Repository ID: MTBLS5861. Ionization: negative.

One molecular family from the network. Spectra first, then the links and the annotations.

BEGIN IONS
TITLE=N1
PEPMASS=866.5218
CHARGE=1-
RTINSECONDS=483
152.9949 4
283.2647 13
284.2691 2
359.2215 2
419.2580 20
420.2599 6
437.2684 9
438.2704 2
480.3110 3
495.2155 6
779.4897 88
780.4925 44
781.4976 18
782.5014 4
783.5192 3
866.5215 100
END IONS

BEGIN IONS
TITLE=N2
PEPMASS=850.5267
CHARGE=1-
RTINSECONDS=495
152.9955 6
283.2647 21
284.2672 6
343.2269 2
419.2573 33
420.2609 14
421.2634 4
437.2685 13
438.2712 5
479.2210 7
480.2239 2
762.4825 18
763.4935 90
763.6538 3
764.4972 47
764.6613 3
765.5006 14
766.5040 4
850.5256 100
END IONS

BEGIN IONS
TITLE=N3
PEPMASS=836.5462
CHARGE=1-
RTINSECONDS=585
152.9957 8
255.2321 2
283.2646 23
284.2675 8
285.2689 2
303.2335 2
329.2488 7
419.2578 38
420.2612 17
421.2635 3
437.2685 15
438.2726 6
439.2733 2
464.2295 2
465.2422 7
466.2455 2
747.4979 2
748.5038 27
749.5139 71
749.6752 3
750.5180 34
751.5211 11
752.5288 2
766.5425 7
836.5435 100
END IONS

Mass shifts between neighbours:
N2 = N3 +O -H2 (13.9805)
N1 = N2 +O (15.9951)

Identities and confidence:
N2: Likely formula C46H78NO11P ([M-H]-, ion C46H77NO11P-). Class: Glycerophospholipids.
N3: Fragments: 749.5139 C43H74O8P-, 465.2422 C25H38O6P-, 283.2646 C18H35O2-, 152.9957 C3H6O5P-. [M-H]- of PS 18:0_22:5, C46H80NO10P (rule-based lipid annotation).
N1: Composition C46H77NO12P-; not identified further. Class: Glycerophospholipids.
